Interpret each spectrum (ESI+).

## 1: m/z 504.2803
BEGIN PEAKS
mz 85.029 abund 100 = C4H5O2+
mz 127.039 abund 81 = C6H7O3+
mz 105.019 abund 56 = C3H5O4+
mz 87.008 abund 40 = C3H3O3+
mz 69.034 abund 37 = C4H5O+
mz 145.050 abund 36 = C6H9O4+
mz 231.050 abund 31 = C9H11O7+
mz 97.029 abund 29 = C5H5O2+
mz 109.029 abund 27 = C6H5O2+
mz 81.034 abund 21 = C5H5O+
mz 99.045 abund 13 = C5H7O2+
mz 239.201 abund 13 = C15H27O2+
mz 203.180 abund 12 = C15H23+
mz 249.061 abund 11 = C9H13O8+
mz 95.086 abund 10 = C7H11+
mz 81.070 abund 9 = C6H9+
mz 159.029 abund 9 = C6H7O5+
mz 119.086 abund 9 = C9H11+
END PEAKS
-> Likely formula C24H38O10 ([M+NH4]+, ion C24H42NO10+). Confidence 0.96. CE 27.5.

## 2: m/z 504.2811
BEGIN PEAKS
mz 203.180 abund 100 = C15H23+
mz 147.117 abund 48 = C11H15+
mz 95.086 abund 35 = C7H11+
mz 85.029 abund 28 = C4H5O2+
mz 81.071 abund 26 = C6H9+
mz 105.070 abund 21 = C8H9+
mz 221.190 abund 20 = C15H25O+
mz 127.039 abund 19 = C6H7O3+
mz 109.102 abund 17 = C8H13+
mz 107.086 abund 16 = C8H11+
mz 119.086 abund 15 = C9H11+
mz 105.019 abund 15 = C3H5O4+
mz 87.008 abund 13 = C3H3O3+
mz 133.101 abund 12 = C10H13+
mz 69.034 abund 11 = C4H5O+
mz 93.071 abund 10 = C7H9+
mz 109.029 abund 10 = C6H5O2+
mz 97.029 abund 9 = C5H5O2+
END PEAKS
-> Likely formula C24H38O10 ([M+NH4]+, ion C24H42NO10+). Likely class: Prenol lipids. Confidence 0.98. CE 27.5.

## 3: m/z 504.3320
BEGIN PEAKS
mz 504.332 abund 100 = C29H46NO6+ (precursor)
mz 243.102 abund 28 = C15H15O3+
mz 448.307 abund 12 = C26H42NO5+ (loss of C3H4O)
mz 190.123 abund 7 = C12H16NO+
mz 213.055 abund 6 = C13H9O3+
mz 176.107 abund 5 = C11H14NO+
mz 162.092 abund 4 = C10H12NO+
mz 232.097 abund 4 = C13H14NO3+
mz 70.066 abund 4 = C4H8N+
mz 81.070 abund 3 = C6H9+
mz 368.260 abund 3 = C24H34NO2+ (loss of C5H12O4)
mz 118.066 abund 3 = C8H8N+
mz 386.269 abund 3 = C24H36NO3+ (loss of C5H10O3)
mz 86.097 abund 3 = C5H12N+
mz 340.263 abund 3 = C23H34NO+ (loss of C6H12O5)
mz 109.102 abund 2 = C8H13+
mz 146.097 abund 2 = C10H12N+
mz 95.086 abund 2 = C7H11+
END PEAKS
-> Ion formula C29H46NO6+; adduct and structure open. Confidence 0.92. CE 27.5.

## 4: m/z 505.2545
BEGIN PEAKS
mz 505.254 abund 100 = C22H43NaO9P+ (precursor)
mz 195.003 abund 55 = C3H9NaO6P+
mz 176.993 abund 27 = C3H7NaO5P+
mz 311.258 abund 17 = C19H35O3+ (loss of C3H8NaO6P)
mz 69.071 abund 14 = C5H9+
mz 55.055 abund 12 = C4H7+
mz 413.207 abund 12 = C19H35NaO6P+ (loss of C3H8O3)
mz 83.086 abund 11 = C6H11+
mz 487.245 abund 8 = C22H41NaO8P+ (loss of H2O)
mz 97.102 abund 7 = C7H13+
mz 351.251 abund 5 = C19H36NaO4+ (loss of C3H7O5P)
mz 67.055 abund 5 = C5H7+
mz 213.001 abund 5
mz 57.071 abund 4 = C4H9+
mz 81.071 abund 4 = C6H9+
mz 71.086 abund 4 = C5H11+
mz 156.975 abund 3 = C3H2NaO6+
mz 109.102 abund 3 = C8H13+
END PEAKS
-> [M+Na]+ of LPG 16:1, C22H43O9P. Confidence 0.94. CE 27.5.

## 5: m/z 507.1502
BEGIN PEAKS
mz 91.055 abund 100 = C7H7+
mz 151.039 abund 43 = C8H7O3+
mz 93.070 abund 7 = C7H9+
mz 69.909 abund 7
mz 65.039 abund 6 = C5H5+
mz 169.050 abund 6 = C8H9O4+
mz 69.034 abund 6 = C4H5O+
mz 105.071 abund 5 = C8H9+
mz 95.086 abund 5 = C7H11+
mz 81.071 abund 5 = C6H9+
mz 107.086 abund 5 = C8H11+
mz 81.034 abund 5 = C5H5O+
mz 85.029 abund 5 = C4H5O2+
mz 127.039 abund 5 = C6H7O3+
mz 399.093 abund 5 = C17H19O11+ (loss of C7H8O)
mz 67.055 abund 4 = C5H7+
mz 109.102 abund 4 = C8H13+
mz 259.098 abund 4 = C15H15O4+
END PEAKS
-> Likely formula C24H26O12 ([M+H]+, ion C24H27O12+). Confidence 0.95. CE 27.5.

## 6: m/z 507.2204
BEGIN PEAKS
mz 507.221 abund 100 = C24H36NaO10+ (precursor)
mz 463.231 abund 25 = C23H36NaO8+ (loss of CO2)
mz 421.221 abund 6 = C21H34NaO7+ (loss of C3H2O3)
mz 81.071 abund 3 = C6H9+
mz 93.070 abund 2 = C7H9+
mz 289.054 abund 2 = C9H14NaO9+
mz 105.070 abund 2 = C8H9+
mz 259.167 abund 2 = C15H24NaO2+
mz 81.034 abund 2 = C5H5O+
mz 95.086 abund 2 = C7H11+
mz 119.086 abund 1 = C9H11+
mz 91.055 abund 1 = C7H7+
mz 133.101 abund 1 = C10H13+
mz 185.042 abund 1 = C6H10NaO5+
mz 69.034 abund 1 = C4H5O+
mz 79.055 abund 1 = C6H7+
mz 227.053 abund 1 = C8H12NaO6+
mz 55.055 abund 1 = C4H7+
END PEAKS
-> Likely formula C24H36O10 ([M+Na]+, ion C24H36NaO10+). Likely class: Prenol lipids. Confidence 0.98. CE 27.5.

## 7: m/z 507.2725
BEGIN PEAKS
mz 335.258 abund 100 = C21H35O3+ (loss of C3H9O6P)
mz 98.985 abund 58 = H4O4P+
mz 67.055 abund 46 = C5H7+
mz 81.071 abund 40 = C6H9+
mz 93.071 abund 36 = C7H9+
mz 95.086 abund 30 = C7H11+
mz 79.055 abund 25 = C6H7+
mz 107.086 abund 21 = C8H11+
mz 155.010 abund 18 = C3H8O5P+
mz 91.055 abund 15 = C7H7+
mz 109.102 abund 15 = C8H13+
mz 261.221 abund 14 = C18H29O+
mz 121.101 abund 14 = C9H13+
mz 119.086 abund 14 = C9H11+
mz 55.055 abund 12 = C4H7+
mz 105.070 abund 12 = C8H9+
mz 69.071 abund 11 = C5H9+
mz 317.248 abund 11 = C21H33O2+ (loss of C3H11O7P)
END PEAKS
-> [M+H]+ of LPG 18:3, C24H43O9P. Confidence 0.90. CE 27.5.

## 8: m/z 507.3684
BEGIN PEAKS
mz 67.055 abund 100 = C5H7+
mz 81.071 abund 70 = C6H9+
mz 109.102 abund 65 = C8H13+
mz 95.086 abund 39 = C7H11+
mz 93.071 abund 38 = C7H9+
mz 489.357 abund 36 = C30H49O5+ (loss of H2O)
mz 229.143 abund 33 = C12H21O4+
mz 79.055 abund 32 = C6H7+
mz 91.055 abund 27 = C7H7+
mz 261.222 abund 25 = C18H29O+
mz 55.055 abund 24 = C4H7+
mz 107.086 abund 24 = C8H11+
mz 335.258 abund 19 = C21H35O3+ (loss of C9H16O3)
mz 69.071 abund 19 = C5H9+
mz 105.071 abund 18 = C8H9+
mz 83.086 abund 16 = C6H11+
mz 119.086 abund 15 = C9H11+
mz 121.102 abund 15 = C9H13+
END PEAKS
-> Ion formula C30H51O6+; adduct and structure open. Confidence 0.99. CE 27.5.

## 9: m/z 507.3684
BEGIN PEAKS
mz 67.055 abund 100 = C5H7+
mz 81.071 abund 70 = C6H9+
mz 109.102 abund 58 = C8H13+
mz 95.086 abund 43 = C7H11+
mz 93.071 abund 42 = C7H9+
mz 79.055 abund 34 = C6H7+
mz 55.055 abund 29 = C4H7+
mz 261.222 abund 28 = C18H29O+
mz 489.359 abund 27 = C30H49O5+ (loss of H2O)
mz 107.086 abund 27 = C8H11+
mz 229.144 abund 27 = C12H21O4+
mz 91.055 abund 24 = C7H7+
mz 507.366 abund 21 = C30H51O6+ (precursor)
mz 335.258 abund 20 = C21H35O3+ (loss of C9H16O3)
mz 69.071 abund 19 = C5H9+
mz 83.086 abund 19 = C6H11+
mz 121.102 abund 17 = C9H13+
mz 119.086 abund 17 = C9H11+
END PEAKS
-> Ion formula C30H51O6+; adduct and structure open. Confidence 0.99. CE 27.5.

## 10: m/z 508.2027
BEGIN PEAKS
mz 120.081 abund 100
mz 166.086 abund 53 = C9H12NO2+
mz 103.055 abund 8 = C8H7+
mz 163.039 abund 6 = C9H7O3+
mz 107.049 abund 2
mz 149.060 abund 2
mz 70.066 abund 2
mz 131.049 abund 2
mz 98.976 abund 2
mz 79.055 abund 1
mz 86.097 abund 1
mz 135.044 abund 1
mz 89.039 abund 1
mz 85.029 abund 1
mz 93.071 abund 1
mz 97.029 abund 1
mz 121.084 abund 1
mz 145.029 abund 1
END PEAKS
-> Level 4: C21H34NO13+. CE 27.5.

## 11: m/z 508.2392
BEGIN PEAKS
mz 85.029 abund 100 = C4H5O2+
mz 153.128 abund 89 = C10H17O+
mz 127.039 abund 87 = C6H7O3+
mz 225.149 abund 79 = C13H21O3+
mz 207.138 abund 75 = C13H19O2+
mz 109.102 abund 53 = C8H13+
mz 145.050 abund 45 = C6H9O4+
mz 165.128 abund 44 = C11H17O+
mz 81.034 abund 43 = C5H5O+
mz 87.008 abund 41 = C3H3O3+
mz 69.034 abund 40 = C4H5O+
mz 109.029 abund 39 = C6H5O2+
mz 105.019 abund 39 = C3H5O4+
mz 97.029 abund 38 = C5H5O2+
mz 95.086 abund 31 = C7H11+
mz 231.050 abund 27 = C9H11O7+
mz 159.029 abund 26 = C6H7O5+
mz 99.045 abund 22 = C5H7O2+
END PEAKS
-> Likely formula C22H34O12 ([M+NH4]+, ion C22H38NO12+). Confidence 0.98. CE 27.5.

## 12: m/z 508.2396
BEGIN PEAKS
mz 225.149 abund 100 = C13H21O3+
mz 95.050 abund 90 = C6H7O+
mz 153.091 abund 39 = C9H13O2+
mz 85.029 abund 24 = C4H5O2+
mz 99.045 abund 19 = C5H7O2+
mz 207.138 abund 17 = C13H19O2+
mz 83.050 abund 16 = C5H7O+
mz 70.066 abund 16
mz 149.096 abund 16 = C10H13O+
mz 55.055 abund 15 = C4H7+
mz 127.039 abund 12 = C6H7O3+
mz 120.081 abund 10
mz 97.029 abund 9 = C5H5O2+
mz 69.034 abund 9 = C4H5O+
mz 86.097 abund 9
mz 81.034 abund 7 = C5H5O+
mz 87.008 abund 7 = C3H3O3+
mz 125.096 abund 7 = C8H13O+
END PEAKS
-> Likely formula C22H34O12 ([M+NH4]+, ion C22H38NO12+). Confidence 0.96. CE 27.5.

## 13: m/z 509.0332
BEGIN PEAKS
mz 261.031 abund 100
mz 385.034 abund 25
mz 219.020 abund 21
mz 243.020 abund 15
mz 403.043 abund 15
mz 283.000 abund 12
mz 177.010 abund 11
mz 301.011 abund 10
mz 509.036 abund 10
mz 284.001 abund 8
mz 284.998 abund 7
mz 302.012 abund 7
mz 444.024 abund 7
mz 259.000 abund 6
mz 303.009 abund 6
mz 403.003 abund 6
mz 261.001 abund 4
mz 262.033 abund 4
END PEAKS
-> Unknown. CE 27.5.

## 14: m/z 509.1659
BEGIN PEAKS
mz 243.102 abund 100 = C15H15O3+
mz 261.112 abund 46 = C15H17O4+
mz 203.107 abund 33 = C13H15O2+
mz 85.029 abund 18 = C4H5O2+
mz 213.055 abund 15 = C13H9O3+
mz 81.034 abund 13 = C5H5O+
mz 69.034 abund 12 = C4H5O+
mz 225.091 abund 12 = C15H13O2+
mz 127.039 abund 11 = C6H7O3+
mz 109.029 abund 11 = C6H5O2+
mz 87.008 abund 8 = C3H3O3+
mz 491.155 abund 7 = C24H27O11+ (loss of H2O)
mz 228.078 abund 7
mz 159.029 abund 6 = C6H7O5+
mz 97.029 abund 6 = C5H5O2+
mz 219.102 abund 5 = C13H15O3+
mz 183.080 abund 5 = C13H11O+
mz 191.107 abund 5 = C12H15O2+
END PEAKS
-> Ion formula C24H29O12+; adduct and structure open. Confidence 1.00. CE 27.5.

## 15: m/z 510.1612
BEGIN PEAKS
mz 91.055 abund 100 = C7H7+
mz 85.029 abund 23 = C4H5O2+
mz 97.029 abund 16 = C5H5O2+
mz 81.034 abund 15 = C5H5O+
mz 69.034 abund 15 = C4H5O+
mz 127.039 abund 15 = C6H7O3+
mz 335.091 abund 14
mz 269.081 abund 10 = C16H13O4+
mz 109.029 abund 9 = C6H5O2+
mz 159.029 abund 8 = C6H7O5+
mz 70.066 abund 8
mz 100.112 abund 8
mz 87.008 abund 7 = C3H3O3+
mz 105.070 abund 7 = C8H9+
mz 95.086 abund 7 = C7H11+
mz 99.045 abund 7 = C5H7O2+
mz 353.102 abund 7 = C20H17O6+ (loss of C3H11NO6)
mz 55.055 abund 7 = C4H7+
END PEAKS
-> Likely formula C23H24O12 ([M+NH4]+, ion C23H28NO12+). Likely class: Organooxygen compounds. Confidence 0.95. CE 27.5.

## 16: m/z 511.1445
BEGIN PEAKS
mz 263.092 abund 100 = C14H15O5+
mz 245.081 abund 22 = C14H13O4+
mz 203.070 abund 11 = C12H11O3+
mz 85.029 abund 9 = C4H5O2+
mz 127.039 abund 7 = C6H7O3+
mz 187.039 abund 6 = C11H7O3+
mz 175.039 abund 6 = C10H7O3+
mz 69.034 abund 6 = C4H5O+
mz 81.034 abund 5 = C5H5O+
mz 217.085 abund 5
mz 97.029 abund 4
mz 233.080 abund 4
mz 109.029 abund 3
mz 70.066 abund 3
mz 86.097 abund 3
mz 87.008 abund 3
mz 145.050 abund 3
mz 264.095 abund 2
END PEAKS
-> Ion formula C23H27O13+; adduct and structure open. Confidence 1.00. CE 27.5.

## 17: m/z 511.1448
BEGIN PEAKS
mz 263.092 abund 100 = C14H15O5+
mz 245.081 abund 18 = C14H13O4+
mz 203.071 abund 13 = C12H11O3+
mz 175.039 abund 9 = C10H7O3+
mz 85.029 abund 7 = C4H5O2+
mz 233.081 abund 6 = C13H13O4+
mz 127.039 abund 5 = C6H7O3+
mz 217.086 abund 4 = C13H13O3+
mz 69.034 abund 3
mz 81.034 abund 3
mz 87.008 abund 3
mz 109.029 abund 3
mz 97.029 abund 2
mz 187.039 abund 2
mz 189.054 abund 2
mz 99.045 abund 2
mz 159.029 abund 2
mz 105.019 abund 2
END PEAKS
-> Ion formula C23H27O13+; adduct and structure open. Confidence 1.00. CE 27.5.

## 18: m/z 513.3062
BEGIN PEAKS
mz 267.159 abund 100 = C15H23O4+
mz 81.071 abund 96 = C6H9+
mz 147.117 abund 76 = C11H15+
mz 285.170 abund 58 = C15H25O5+
mz 105.070 abund 45 = C8H9+
mz 119.086 abund 45 = C9H11+
mz 67.055 abund 43 = C5H7+
mz 351.255 abund 39 = C21H35O4+ (loss of C6H10O5)
mz 165.128 abund 31 = C11H17O+
mz 91.055 abund 30 = C7H7+
mz 93.071 abund 30 = C7H9+
mz 121.101 abund 25 = C9H13+
mz 79.055 abund 25 = C6H7+
mz 123.117 abund 25 = C9H15+
mz 95.086 abund 24 = C7H11+
mz 495.294 abund 22
mz 477.286 abund 19 = C27H41O7+ (loss of 2 H2O)
mz 259.206 abund 18 = C18H27O+
END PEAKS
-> Ion formula C27H45O9+; adduct and structure open. Confidence 0.98. CE 27.5.

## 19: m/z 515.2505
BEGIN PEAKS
mz 129.102 abund 100 = C6H13N2O+
mz 84.081 abund 97 = C5H10N+
mz 247.144 abund 36 = C14H19N2O2+
mz 136.076 abund 32 = C8H10NO+
mz 91.055 abund 12 = C7H7+
mz 410.207 abund 10 = C23H28N3O4+ (loss of C3H7NO3)
mz 70.066 abund 9 = C4H8N+
mz 229.134 abund 7 = C14H17N2O+
mz 515.247 abund 7 = C26H35N4O7+ (precursor)
mz 269.113 abund 6 = C12H17N2O5+
mz 392.196 abund 6
mz 119.049 abund 4 = C8H7O+
mz 163.039 abund 4
mz 187.039 abund 4
mz 177.054 abund 4
mz 112.076 abund 3
mz 56.050 abund 3
mz 72.082 abund 3
END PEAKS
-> Likely formula C26H34N4O7 ([M+H]+, ion C26H35N4O7+). Confidence 0.99. CE 27.5.
Possible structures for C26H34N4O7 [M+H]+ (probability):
NCCCCC(NC(=O)Cc1ccccc1)C(=O)NC(Cc1ccc(O)cc1)C(=O)NC(CO)C(=O)O (in silico), p=21%
something else, p=79%

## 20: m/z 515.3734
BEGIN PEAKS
mz 515.373 abund 100 = C32H51O5+ (precursor)
mz 93.070 abund 64 = C7H9+
mz 79.055 abund 63 = C6H7+
mz 67.055 abund 61 = C5H7+
mz 81.071 abund 46 = C6H9+
mz 107.086 abund 43 = C8H11+
mz 135.117 abund 41 = C10H15+
mz 91.055 abund 35 = C7H7+
mz 95.086 abund 31 = C7H11+
mz 121.101 abund 23 = C9H13+
mz 119.086 abund 20 = C9H11+
mz 55.055 abund 19 = C4H7+
mz 105.070 abund 18 = C8H9+
mz 145.102 abund 18 = C11H13+
mz 69.071 abund 17 = C5H9+
mz 133.102 abund 15 = C10H13+
mz 109.102 abund 14 = C8H13+
mz 131.086 abund 13 = C10H11+
END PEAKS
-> Ion formula C32H51O5+; adduct and structure open. Confidence 0.99. CE 27.5.

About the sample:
Organism listed for the study: Ficus carica
Acquired on: Q Exactive
Data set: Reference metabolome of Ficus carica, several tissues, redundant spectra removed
